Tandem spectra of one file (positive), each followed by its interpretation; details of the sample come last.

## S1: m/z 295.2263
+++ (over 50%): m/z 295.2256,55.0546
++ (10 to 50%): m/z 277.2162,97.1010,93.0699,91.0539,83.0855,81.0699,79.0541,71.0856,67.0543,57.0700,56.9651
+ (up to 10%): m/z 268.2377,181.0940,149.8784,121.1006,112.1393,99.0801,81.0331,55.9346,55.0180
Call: Main product ions: 67.0543 C5H7+, 55.0546 C4H7+. Composition C18H31O3+; not identified further. (p = 1.00). RT 586 s.

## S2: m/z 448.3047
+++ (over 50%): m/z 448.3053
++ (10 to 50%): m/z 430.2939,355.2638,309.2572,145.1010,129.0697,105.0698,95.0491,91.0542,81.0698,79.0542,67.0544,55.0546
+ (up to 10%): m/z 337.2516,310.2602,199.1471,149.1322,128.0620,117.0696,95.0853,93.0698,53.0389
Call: Composition C26H42NO5+; not identified further. (p = 0.99). RT 575 s.

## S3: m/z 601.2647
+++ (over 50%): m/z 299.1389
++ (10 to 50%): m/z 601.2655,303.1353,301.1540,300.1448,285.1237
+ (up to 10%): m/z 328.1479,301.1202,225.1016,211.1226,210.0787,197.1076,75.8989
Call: C33H37N4O7+; most likely C33H36N4O7 as [M+H]+. No structure assigned. Likely class: Tetrapyrroles and derivatives. (p = 0.93). RT 571 s.

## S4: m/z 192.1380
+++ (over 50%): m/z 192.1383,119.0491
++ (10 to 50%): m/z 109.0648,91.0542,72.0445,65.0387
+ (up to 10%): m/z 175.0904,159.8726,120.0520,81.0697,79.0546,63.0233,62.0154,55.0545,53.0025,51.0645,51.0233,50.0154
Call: Fragments: 119.0491 C8H7O+, 109.0648 C7H9O+, 91.0542 C7H7+, 65.0387 C5H5+. Formula C12H17NO, ion [M+H]+. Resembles DEET (CCN(CC)C(=O)c1cccc(C)c1) but not peak for peak; possibly an isomer. RT 574 s.

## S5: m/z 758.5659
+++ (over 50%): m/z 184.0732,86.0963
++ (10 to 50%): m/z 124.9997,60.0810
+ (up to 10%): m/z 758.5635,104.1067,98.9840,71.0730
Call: Fragments: 184.0732 C5H15NO4P+, 124.9997 C2H6O4P+, 86.0963 C5H12N+, 60.0810 C3H10N+. Level 3: PC 34:2 | C42H80NO8P | [M+H]+. RT 577 s.

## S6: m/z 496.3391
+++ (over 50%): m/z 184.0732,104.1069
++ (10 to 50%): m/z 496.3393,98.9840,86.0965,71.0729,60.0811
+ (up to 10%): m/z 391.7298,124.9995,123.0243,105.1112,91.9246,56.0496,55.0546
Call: Peaks explained: 184.0732 C5H15NO4P+, 124.9995 C2H6O4P+, 104.1069 C5H14NO+, 98.9840 H4O4P+, 86.0965 C5H12N+, 60.0811 C3H10N+. Level 3: LPC 16:0 | C24H50NO7P | [M+H]+. RT 572 s.

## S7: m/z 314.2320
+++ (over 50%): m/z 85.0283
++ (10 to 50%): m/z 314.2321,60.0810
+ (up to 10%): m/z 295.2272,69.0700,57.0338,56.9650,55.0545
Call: Main product ions: 85.0283 C4H5O2+, 69.0700 C5H9+, 60.0810 C3H10N+, 55.0545 C4H7+. Composition C17H32NO4+; not identified further. Likely class: Fatty Acyls. (p = 1.00). RT 576 s.

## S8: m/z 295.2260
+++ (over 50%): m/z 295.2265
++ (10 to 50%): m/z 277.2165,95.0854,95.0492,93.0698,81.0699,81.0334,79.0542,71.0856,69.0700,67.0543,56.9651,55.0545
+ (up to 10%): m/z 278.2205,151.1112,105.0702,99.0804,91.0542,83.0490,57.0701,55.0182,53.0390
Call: Fragments: 277.2165 C18H29O2+, 81.0699 C6H9+, 67.0543 C5H7+, 55.0545 C4H7+. Composition C18H31O3+; not identified further. (p = 1.00). RT 562 s.

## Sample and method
Species: Homo sapiens
Mass spectrometer: Q Exactive
Study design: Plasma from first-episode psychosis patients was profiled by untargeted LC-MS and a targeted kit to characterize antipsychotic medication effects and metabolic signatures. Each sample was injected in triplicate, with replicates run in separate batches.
Clinical group: first episode psychosis
Material: plasma
Data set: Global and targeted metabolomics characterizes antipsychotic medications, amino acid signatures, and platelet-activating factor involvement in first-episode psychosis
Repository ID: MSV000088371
